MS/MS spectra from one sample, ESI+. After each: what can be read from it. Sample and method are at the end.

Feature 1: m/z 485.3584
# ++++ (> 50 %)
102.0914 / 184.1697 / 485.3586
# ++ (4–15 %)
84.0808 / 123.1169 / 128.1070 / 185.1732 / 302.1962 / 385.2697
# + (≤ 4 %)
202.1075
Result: Likely formula C26H48N2O6 ([M+H]+, ion C26H49N2O6+). Estimated probability 0.98. tR 17 s.
Structure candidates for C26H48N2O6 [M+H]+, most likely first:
  CC1(C)CC(OC(=O)CCC(=O)OC2CC(C)(C)N(CCO)C(C)(C)C2)CC(C)(C)N1CCO: 49%
  CCON1C(C)(C)CC(OC(=O)CCC(=O)OC2CC(C)(C)N(OCC)C(C)(C)C2)CC1(C)C: 5%
  other: 46%

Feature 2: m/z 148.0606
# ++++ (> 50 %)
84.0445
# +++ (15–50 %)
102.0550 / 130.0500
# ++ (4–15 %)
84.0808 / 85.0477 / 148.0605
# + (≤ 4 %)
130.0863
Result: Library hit: glutamic acid; C5H9NO4; [M+H]+; NC(CCC(=O)O)C(=O)O. Stereochemistry is not determined. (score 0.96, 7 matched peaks). tR 18 s.

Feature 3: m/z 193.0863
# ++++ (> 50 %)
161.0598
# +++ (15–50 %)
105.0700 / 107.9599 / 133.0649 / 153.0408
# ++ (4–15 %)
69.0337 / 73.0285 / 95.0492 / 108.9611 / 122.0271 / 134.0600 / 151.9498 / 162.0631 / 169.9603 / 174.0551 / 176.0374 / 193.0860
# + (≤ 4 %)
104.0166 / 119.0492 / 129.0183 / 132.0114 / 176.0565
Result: Composition C11H13O3+; not identified further. Estimated probability 1.00. tR 20 s.

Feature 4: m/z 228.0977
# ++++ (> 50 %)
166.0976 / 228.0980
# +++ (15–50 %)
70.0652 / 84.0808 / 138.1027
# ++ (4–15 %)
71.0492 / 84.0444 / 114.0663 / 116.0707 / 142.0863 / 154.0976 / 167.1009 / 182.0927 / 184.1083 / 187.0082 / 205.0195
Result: Likely formula C9H13N3O4 ([M+H]+, ion C9H14N3O4+). Estimated probability 0.78. tR 22 s.

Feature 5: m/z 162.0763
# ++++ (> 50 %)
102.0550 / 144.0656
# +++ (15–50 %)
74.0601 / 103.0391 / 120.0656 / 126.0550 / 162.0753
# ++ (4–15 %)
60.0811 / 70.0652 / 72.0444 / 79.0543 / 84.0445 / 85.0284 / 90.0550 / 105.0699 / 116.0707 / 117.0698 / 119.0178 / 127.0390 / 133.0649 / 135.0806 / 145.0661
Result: Likely formula C6H11NO4 ([M+H]+, ion C6H12NO4+). Estimated probability 0.89. tR 22 s.

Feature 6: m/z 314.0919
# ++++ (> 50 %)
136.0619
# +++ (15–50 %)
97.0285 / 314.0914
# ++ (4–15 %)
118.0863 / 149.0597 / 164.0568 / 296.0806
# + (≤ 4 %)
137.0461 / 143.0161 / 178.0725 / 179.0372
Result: Tentative: 5'-Deoxy-5'-(methylsulfinyl)adenosine (C11H15N5O4S, [M+H]+), CS(=O)CC1OC(n2cnc3c(N)ncnc32)C(O)C1O, or a close isomer. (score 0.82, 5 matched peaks). tR 23 s.

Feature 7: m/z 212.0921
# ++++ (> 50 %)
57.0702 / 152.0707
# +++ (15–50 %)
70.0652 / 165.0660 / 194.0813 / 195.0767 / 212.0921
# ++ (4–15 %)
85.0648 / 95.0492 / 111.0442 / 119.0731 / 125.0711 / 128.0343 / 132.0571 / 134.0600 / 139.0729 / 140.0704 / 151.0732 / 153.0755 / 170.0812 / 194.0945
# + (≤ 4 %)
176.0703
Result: Composition C10H14NO4+; not identified further. Estimated probability 0.99. tR 25 s.

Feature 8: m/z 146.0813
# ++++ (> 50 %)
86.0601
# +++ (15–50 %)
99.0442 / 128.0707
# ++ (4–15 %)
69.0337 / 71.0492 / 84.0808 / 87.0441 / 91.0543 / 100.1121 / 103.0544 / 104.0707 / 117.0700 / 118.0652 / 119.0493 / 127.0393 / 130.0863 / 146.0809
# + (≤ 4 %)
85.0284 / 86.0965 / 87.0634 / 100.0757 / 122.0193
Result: Likely formula C6H11NO3 ([M+H]+, ion C6H12NO3+). Estimated probability 0.95. tR 26 s.
Structure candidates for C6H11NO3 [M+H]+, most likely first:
  4-acetamidobutanoate, CC(=O)NCCCC(=O)O: 28%
  other: 72%

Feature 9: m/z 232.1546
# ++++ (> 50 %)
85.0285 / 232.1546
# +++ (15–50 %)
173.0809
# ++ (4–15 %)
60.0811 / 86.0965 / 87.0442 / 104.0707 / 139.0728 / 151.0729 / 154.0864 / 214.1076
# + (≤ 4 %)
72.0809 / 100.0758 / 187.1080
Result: Fragments are those of a acylcarnitine. Mass fits CAR 4:0, C11H21NO4, as [M+H]+. tR 28 s.

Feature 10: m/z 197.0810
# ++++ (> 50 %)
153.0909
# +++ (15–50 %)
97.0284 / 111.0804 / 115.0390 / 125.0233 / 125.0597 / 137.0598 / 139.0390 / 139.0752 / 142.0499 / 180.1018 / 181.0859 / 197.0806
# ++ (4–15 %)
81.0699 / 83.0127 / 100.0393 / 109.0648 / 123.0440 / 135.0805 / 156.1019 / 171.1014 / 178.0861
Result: Composition C10H13O4+; not identified further. Estimated probability 0.99. tR 30 s.

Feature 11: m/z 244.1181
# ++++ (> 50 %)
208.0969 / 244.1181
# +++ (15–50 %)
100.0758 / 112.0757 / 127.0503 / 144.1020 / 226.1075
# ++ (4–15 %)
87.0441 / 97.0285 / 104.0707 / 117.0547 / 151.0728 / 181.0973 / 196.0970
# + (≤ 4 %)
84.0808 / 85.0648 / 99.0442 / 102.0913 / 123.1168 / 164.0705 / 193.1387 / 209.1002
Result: Tentative composition C11H18NO5+. This ion alone may not settle the call. Estimated probability 0.84. tR 30 s.

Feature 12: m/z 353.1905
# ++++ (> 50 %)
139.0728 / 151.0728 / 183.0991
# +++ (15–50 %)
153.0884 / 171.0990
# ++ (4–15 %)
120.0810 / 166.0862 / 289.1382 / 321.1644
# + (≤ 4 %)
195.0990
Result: Unknown. tR 31 s.

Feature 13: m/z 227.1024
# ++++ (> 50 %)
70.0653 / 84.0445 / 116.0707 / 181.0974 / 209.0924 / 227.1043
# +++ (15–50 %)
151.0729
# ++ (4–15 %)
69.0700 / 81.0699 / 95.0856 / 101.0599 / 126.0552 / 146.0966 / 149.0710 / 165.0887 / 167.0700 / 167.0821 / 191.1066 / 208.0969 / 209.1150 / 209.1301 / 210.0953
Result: Formula C10H14N2O4, ion [M+H]+. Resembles PyroGlu-Pro (O=C1CCC(C(=O)N2CCCC2C(=O)O)N1) but not peak for peak; possibly an isomer. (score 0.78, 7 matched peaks). tR 31 s.

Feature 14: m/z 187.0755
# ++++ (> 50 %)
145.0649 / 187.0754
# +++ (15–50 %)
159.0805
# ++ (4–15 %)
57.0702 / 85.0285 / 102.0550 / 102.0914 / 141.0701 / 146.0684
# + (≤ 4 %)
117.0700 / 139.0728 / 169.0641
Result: Composition C12H11O2+; not identified further. Estimated probability 1.00. tR 32 s.

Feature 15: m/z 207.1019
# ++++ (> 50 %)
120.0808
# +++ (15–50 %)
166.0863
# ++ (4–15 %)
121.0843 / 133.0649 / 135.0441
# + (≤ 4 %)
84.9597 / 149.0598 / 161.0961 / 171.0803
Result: Not annotated. tR 32 s.

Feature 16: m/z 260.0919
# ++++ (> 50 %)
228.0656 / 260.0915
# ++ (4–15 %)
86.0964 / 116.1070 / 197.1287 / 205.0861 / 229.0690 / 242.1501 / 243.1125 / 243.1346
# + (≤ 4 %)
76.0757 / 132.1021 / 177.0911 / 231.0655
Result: Tentative composition C14H14NO4+. Estimated probability 0.77. tR 33 s.

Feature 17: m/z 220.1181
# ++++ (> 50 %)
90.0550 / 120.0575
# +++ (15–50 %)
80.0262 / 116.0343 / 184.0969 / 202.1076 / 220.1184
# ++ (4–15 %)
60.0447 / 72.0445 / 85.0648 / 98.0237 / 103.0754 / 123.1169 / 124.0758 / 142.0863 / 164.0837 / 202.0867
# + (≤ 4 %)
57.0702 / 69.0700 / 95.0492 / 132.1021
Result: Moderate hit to pantothenic acid, CC(C)(CO)C(O)C(=O)NCCC(=O)O; C9H17NO5 as [M+H]+. The formula is firmer than the structure. tR 35 s.

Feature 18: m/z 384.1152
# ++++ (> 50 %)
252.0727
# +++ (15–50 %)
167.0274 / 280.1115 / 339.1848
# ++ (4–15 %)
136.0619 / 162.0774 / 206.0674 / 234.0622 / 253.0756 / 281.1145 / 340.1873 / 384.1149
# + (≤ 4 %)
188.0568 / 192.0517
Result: [M+H]+ of C14H17N5O8. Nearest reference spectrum S-N6-succinyladenosine, O=C(O)CC(Nc1ncnc2c1ncn2C1OC(CO)C(O)C1O)C(=O)O; the fit is partial, so an isomer is as likely. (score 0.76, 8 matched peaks). tR 35 s.

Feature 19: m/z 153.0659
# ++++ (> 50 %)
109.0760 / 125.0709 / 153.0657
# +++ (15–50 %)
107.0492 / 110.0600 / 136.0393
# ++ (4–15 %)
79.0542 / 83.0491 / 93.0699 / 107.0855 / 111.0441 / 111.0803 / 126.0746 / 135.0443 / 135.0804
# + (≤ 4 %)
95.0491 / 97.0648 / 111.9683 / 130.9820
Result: Likely formula C7H8N2O2 ([M+H]+, ion C7H9N2O2+). Estimated probability 0.94. tR 36 s.

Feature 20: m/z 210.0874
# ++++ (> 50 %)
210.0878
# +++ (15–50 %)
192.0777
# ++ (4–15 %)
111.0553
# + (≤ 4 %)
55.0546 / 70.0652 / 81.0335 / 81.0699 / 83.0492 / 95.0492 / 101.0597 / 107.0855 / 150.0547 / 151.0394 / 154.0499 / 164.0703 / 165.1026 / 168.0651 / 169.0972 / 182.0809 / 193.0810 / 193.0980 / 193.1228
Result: Composition C9H12N3O3+; not identified further. Estimated probability 0.98. tR 36 s.

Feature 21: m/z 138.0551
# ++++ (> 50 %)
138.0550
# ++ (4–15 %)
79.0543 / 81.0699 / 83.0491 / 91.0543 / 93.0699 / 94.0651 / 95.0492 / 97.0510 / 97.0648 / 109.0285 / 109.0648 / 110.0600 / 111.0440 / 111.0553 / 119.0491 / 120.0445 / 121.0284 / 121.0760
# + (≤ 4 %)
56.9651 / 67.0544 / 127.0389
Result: Composition C7H8NO2+; not identified further. Estimated probability 1.00. tR 36 s.

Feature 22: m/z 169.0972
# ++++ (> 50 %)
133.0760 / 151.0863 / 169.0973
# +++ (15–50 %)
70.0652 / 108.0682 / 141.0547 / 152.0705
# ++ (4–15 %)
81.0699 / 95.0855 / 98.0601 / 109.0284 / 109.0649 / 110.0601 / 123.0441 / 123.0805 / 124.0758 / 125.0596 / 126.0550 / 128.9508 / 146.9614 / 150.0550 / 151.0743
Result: Composition C8H13N2O2+; not identified further. Estimated probability 1.00. tR 37 s.

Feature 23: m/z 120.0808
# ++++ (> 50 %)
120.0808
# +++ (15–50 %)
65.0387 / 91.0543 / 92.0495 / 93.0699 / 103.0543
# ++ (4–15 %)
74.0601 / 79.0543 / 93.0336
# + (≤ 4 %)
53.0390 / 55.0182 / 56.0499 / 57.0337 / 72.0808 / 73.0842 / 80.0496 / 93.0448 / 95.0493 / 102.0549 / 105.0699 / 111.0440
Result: Composition C8H10N+; not identified further. Estimated probability 1.00. tR 40 s.

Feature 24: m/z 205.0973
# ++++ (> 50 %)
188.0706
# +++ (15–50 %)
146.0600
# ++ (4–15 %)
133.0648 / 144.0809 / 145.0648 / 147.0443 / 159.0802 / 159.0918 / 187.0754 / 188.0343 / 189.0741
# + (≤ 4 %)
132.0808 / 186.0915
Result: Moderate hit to Tryptophan, c1ccc2[nH]cc(CC(N)C(=O)O)c2c1; C11H12N2O2 as [M+H]+. The formula is firmer than the structure. Alternative with the same formula: O=C(O)CNCc1c[nH]c2ccccc12. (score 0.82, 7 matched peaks). tR 41 s.

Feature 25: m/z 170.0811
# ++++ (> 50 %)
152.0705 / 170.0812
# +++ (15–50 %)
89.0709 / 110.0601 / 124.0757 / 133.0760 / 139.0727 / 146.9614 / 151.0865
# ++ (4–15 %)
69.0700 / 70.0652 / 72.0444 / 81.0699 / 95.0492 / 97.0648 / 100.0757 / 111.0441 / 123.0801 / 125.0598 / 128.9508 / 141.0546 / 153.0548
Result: Likely formula C8H11NO3 ([M+H]+, ion C8H12NO3+). Estimated probability 0.84. tR 43 s.

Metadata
Organism or sample type: Alternaria
Acquired on: Q Exactive
Time: 3 weeks
Extract: ethyl acetate
Method: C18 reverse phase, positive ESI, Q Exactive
Material: fungal culture extract
Data set: Chemical and Genetic Fungal Diversity
Tags: LCMS, ALTERNARIA
